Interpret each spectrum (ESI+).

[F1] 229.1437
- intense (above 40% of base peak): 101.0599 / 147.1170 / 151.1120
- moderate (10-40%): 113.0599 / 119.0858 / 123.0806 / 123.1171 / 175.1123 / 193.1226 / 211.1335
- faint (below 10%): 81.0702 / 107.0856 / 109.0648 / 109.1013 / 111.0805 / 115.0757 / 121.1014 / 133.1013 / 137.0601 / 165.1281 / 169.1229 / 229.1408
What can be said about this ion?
Ion formula C12H21O4+; adduct and structure open. Estimated probability 1.00. Retention time: 275 s.
Assigned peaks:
81.0702 C6H9+
101.0599 C5H9O2+
107.0856 C8H11+
109.0648 C7H9O+
109.1013 C8H13+
111.0805 C7H11O+
113.0599 C6H9O2+
119.0858 C9H11+
121.1014 C9H13+
123.0806 C8H11O+
123.1171 C9H15+
133.1013 C10H13+ loss of C2H8O4
147.1170 C11H15+ loss of CH6O4
151.1120 C10H15O+ loss of C2H6O3
165.1281 C11H17O+ loss of CH2O2 + H2O
169.1229 C10H17O2+ loss of C2H4O2
175.1123 C12H15O+ loss of 3 H2O
193.1226 C12H17O2+ loss of 2 H2O
211.1335 C12H19O3+ loss of H2O

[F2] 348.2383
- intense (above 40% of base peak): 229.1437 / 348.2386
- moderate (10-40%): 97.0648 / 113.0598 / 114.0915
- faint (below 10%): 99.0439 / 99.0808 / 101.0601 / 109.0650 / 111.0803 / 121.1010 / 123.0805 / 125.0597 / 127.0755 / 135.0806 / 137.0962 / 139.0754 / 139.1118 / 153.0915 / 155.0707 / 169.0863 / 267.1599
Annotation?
Ion formula C17H34NO6+; adduct and structure open. Estimated probability 0.99. Retention time: 274 s.
Assigned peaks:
97.0648 C6H9O+
99.0439 C5H7O2+
109.0650 C7H9O+
111.0803 C7H11O+
113.0598 C6H9O2+
121.1010 C9H13+
123.0805 C8H11O+
125.0597 C7H9O2+
127.0755 C7H11O2+
137.0962 C9H13O+
139.0754 C8H11O2+
139.1118 C9H15O+
153.0915 C9H13O2+
169.0863 C9H13O3+
229.1437 C12H21O4+
348.2386 precursor

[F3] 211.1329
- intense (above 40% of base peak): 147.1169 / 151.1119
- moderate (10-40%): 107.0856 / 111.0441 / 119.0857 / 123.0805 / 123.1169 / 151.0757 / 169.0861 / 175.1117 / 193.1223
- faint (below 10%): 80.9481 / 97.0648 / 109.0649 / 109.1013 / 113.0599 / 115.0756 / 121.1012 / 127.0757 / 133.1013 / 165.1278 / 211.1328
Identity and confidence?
Ion formula C12H19O3+; adduct and structure open. Estimated probability 1.00. Co-elutes with F1, which gives this ion as a fragment: possibly formed in the source. Retention time: 272 s.
Assigned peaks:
97.0648 C6H9O+
107.0856 C8H11+
109.0649 C7H9O+
109.1013 C8H13+
111.0441 C6H7O2+
113.0599 C6H9O2+ loss of C6H10O
115.0756 C6H11O2+ loss of C6H8O
119.0857 C9H11+ loss of C3H8O3
121.1012 C9H13+ loss of C3H6O3
123.0805 C8H11O+ loss of C4H8O2
123.1169 C9H15+ loss of C3H4O3
127.0757 C7H11O2+ loss of C5H8O
133.1013 C10H13+ loss of C2H6O3
147.1169 C11H15+ loss of CH2O2 + H2O
151.0757 C9H11O2+ loss of C3H8O
151.1119 C10H15O+ loss of C2H4O2
165.1278 C11H17O+ loss of CH2O2
169.0861 C9H13O3+ loss of C3H6
175.1117 C12H15O+ loss of 2 H2O
193.1223 C12H17O2+ loss of H2O
211.1328 precursor

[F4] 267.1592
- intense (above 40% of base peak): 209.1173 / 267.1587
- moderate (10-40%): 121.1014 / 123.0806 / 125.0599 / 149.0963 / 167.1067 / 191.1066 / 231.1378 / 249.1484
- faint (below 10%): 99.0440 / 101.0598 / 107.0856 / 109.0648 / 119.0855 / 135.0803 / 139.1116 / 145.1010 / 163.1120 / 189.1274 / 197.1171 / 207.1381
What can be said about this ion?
Ion formula C15H23O4+; adduct and structure open. Estimated probability 1.00. Retention time: 308 s.
Assigned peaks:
99.0440 C5H7O2+
101.0598 C5H9O2+
107.0856 C8H11+
109.0648 C7H9O+
119.0855 C9H11+
121.1014 C9H13+
123.0806 C8H11O+
125.0599 C7H9O2+
135.0803 C9H11O+
139.1116 C9H15O+
145.1010 C11H13+
149.0963 C10H13O+
163.1120 C11H15O+
167.1067 C10H15O2+
189.1274 C13H17O+ loss of C2H6O3
191.1066 C12H15O2+ loss of C3H8O2
197.1171 C11H17O3+ loss of C4H6O
207.1381 C13H19O2+ loss of C2H4O2
209.1173 C12H17O3+ loss of C3H6O
231.1378 C15H19O2+ loss of 2 H2O
249.1484 C15H21O3+ loss of H2O
267.1587 precursor

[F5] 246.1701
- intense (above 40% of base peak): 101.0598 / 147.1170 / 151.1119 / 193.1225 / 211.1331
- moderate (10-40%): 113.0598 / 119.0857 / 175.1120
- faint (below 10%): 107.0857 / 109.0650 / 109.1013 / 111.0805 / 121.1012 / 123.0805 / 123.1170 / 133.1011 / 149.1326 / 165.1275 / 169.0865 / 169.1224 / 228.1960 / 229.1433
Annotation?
Ion formula C12H24NO4+; adduct and structure open. Estimated probability 1.00. Retention time: 273 s.
Assigned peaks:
101.0598 C5H9O2+
109.0650 C7H9O+
109.1013 C8H13+
111.0805 C7H11O+
113.0598 C6H9O2+
119.0857 C9H11+
123.0805 C8H11O+
123.1170 C9H15+
147.1170 C11H15+ loss of CH9NO4
151.1119 C10H15O+ loss of C2H9NO3
165.1275 C11H17O+ loss of CH7NO3
169.1224 C10H17O2+ loss of C2H7NO2
175.1120 C12H15O+ loss of H9NO3
193.1225 C12H17O2+ loss of 2 H2O + NH3
211.1331 C12H19O3+ loss of H2O + NH3
229.1433 C12H21O4+ loss of NH3

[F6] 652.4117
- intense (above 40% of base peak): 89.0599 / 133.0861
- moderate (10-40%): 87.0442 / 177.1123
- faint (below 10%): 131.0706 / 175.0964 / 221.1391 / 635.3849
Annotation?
[M+NH4]+ of C28H58O15. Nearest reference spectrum HO-PEG14-OH, OCCOCCOCCOCCOCCOCCOCCOCCOCCOCCOCCOCCOCCOCCO; the fit is partial, so an isomer is as likely. Retention time: 273 s.
Assigned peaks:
87.0442 C4H7O2+
89.0599 C4H9O2+
131.0706 C6H11O3+
133.0861 C6H13O3+
175.0964 C8H15O4+
177.1123 C8H17O4+
221.1391 C10H21O5+
635.3849 C28H59O15+ loss of NH3

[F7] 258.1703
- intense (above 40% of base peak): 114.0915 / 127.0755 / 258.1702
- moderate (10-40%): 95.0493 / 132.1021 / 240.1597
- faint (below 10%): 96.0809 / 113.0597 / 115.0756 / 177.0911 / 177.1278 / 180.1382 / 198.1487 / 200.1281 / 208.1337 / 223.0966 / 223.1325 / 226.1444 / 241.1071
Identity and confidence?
C13H24NO4+; most likely C13H23NO4 as [M+H]+. No structure assigned. Class: Fatty Acyls. Estimated probability 0.83. Retention time: 286 s.
Assigned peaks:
95.0493 C6H7O+
96.0809 C6H10N+
114.0915 C6H12NO+
127.0755 C7H11O2+
132.1021 C6H14NO2+
198.1487 C11H20NO2+ loss of C2H4O2
208.1337 C12H18NO2+ loss of CH6O2
226.1444 C12H20NO3+ loss of CH4O
240.1597 C13H22NO3+ loss of H2O
258.1702 precursor

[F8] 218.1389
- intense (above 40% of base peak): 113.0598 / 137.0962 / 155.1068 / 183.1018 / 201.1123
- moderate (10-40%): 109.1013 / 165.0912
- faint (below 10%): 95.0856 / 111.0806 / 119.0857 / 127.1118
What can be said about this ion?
Ion formula C10H20NO4+; adduct and structure open. Estimated probability 1.00. Retention time: 289 s.
Assigned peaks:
109.1013 C8H13+
113.0598 C6H9O2+
137.0962 C9H13O+ loss of CH7NO3
155.1068 C9H15O2+ loss of CH5NO2
165.0912 C10H13O2+ loss of 2 H2O + NH3
183.1018 C10H15O3+ loss of H2O + NH3
201.1123 C10H17O4+ loss of NH3

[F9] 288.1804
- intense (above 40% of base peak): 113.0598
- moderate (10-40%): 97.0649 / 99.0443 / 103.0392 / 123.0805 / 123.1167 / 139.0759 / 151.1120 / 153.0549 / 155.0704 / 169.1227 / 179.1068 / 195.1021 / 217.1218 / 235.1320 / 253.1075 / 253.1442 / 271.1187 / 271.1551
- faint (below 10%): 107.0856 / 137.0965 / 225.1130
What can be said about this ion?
Ion formula C14H26NO5+; adduct and structure open. Estimated probability 1.00. Retention time: 271 s.
Assigned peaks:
97.0649 C6H9O+
99.0443 C5H7O2+
103.0392 C4H7O3+
107.0856 C8H11+
113.0598 C6H9O2+
123.0805 C8H11O+
123.1167 C9H15+
137.0965 C9H13O+
139.0759 C8H11O2+
151.1120 C10H15O+
153.0549 C8H9O3+
155.0704 C8H11O3+
169.1227 C10H17O2+
179.1068 C11H15O2+
195.1021 C11H15O3+ loss of C3H11NO2
217.1218 C14H17O2+ loss of H9NO3
225.1130 C12H17O4+ loss of C2H9NO
253.1442 C14H21O4+ loss of H2O + NH3
271.1551 C14H23O5+ loss of NH3

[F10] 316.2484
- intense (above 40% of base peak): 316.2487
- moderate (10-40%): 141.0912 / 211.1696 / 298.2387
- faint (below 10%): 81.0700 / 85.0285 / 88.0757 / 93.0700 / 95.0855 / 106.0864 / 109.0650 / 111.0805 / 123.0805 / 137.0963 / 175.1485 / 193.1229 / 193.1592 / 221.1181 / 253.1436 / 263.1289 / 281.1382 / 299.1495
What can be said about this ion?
Ion formula C17H34NO4+; adduct and structure open. Estimated probability 0.97. Retention time: 279 s.
Assigned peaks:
81.0700 C6H9+
85.0285 C4H5O2+
88.0757 C4H10NO+
93.0700 C7H9+
95.0855 C7H11+
106.0864 C4H12NO2+
109.0650 C7H9O+
111.0805 C7H11O+
123.0805 C8H11O+
137.0963 C9H13O+
141.0912 C8H13O2+
211.1696 C13H23O2+
298.2387 C17H32NO3+ loss of H2O
316.2487 precursor

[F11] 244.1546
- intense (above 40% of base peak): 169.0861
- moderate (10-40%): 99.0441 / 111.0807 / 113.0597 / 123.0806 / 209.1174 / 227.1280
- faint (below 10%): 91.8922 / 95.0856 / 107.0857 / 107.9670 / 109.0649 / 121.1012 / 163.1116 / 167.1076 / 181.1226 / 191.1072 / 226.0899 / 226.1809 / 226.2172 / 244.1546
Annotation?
Ion formula C12H22NO4+; adduct and structure open. Estimated probability 1.00. Retention time: 314 s.
Assigned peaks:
99.0441 C5H7O2+
111.0807 C7H11O+
113.0597 C6H9O2+
123.0806 C8H11O+
163.1116 C11H15O+ loss of CH7NO3
167.1076 C10H15O2+ loss of C2H7NO2
169.0861 C9H13O3+ loss of C3H9NO
181.1226 C11H17O2+ loss of CH5NO2
191.1072 C12H15O2+ loss of 2 H2O + NH3
209.1174 C12H17O3+ loss of H2O + NH3
227.1280 C12H19O4+ loss of NH3
244.1546 precursor

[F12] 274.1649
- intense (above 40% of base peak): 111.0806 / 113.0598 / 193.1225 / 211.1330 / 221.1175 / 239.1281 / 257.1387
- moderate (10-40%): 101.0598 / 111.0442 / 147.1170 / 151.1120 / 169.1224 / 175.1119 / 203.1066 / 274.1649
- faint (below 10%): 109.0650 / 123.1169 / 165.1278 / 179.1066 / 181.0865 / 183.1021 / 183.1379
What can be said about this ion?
Ion formula C13H24NO5+; adduct and structure open. Estimated probability 1.00. Retention time: 300 s.
Assigned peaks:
101.0598 C5H9O2+
109.0650 C7H9O+
111.0442 C6H7O2+
111.0806 C7H11O+
113.0598 C6H9O2+
123.1169 C9H15+
147.1170 C11H15+
151.1120 C10H15O+
165.1278 C11H17O+
169.1224 C10H17O2+
175.1119 C12H15O+ loss of CH9NO4
179.1066 C11H15O2+ loss of C2H9NO3
181.0865 C10H13O3+ loss of C3H11NO2
183.1021 C10H15O3+ loss of C3H9NO2
183.1379 C11H19O2+ loss of C2H5NO3
193.1225 C12H17O2+ loss of CH7NO3
203.1066 C13H15O2+ loss of H9NO3
211.1330 C12H19O3+ loss of CH5NO2
221.1175 C13H17O3+ loss of 2 H2O + NH3
239.1281 C13H19O4+ loss of H2O + NH3
257.1387 C13H21O5+ loss of NH3
274.1649 precursor

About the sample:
Source given for the study: Ocean Environmental Samples
Mass spectrometer: Q Exactive
Study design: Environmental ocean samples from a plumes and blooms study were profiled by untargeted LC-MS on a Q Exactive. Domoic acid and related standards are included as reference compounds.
Sample metadata: method: Q Exactive LC-MS
Title: 220420 PlumesBlooms EnvMetabOrbi
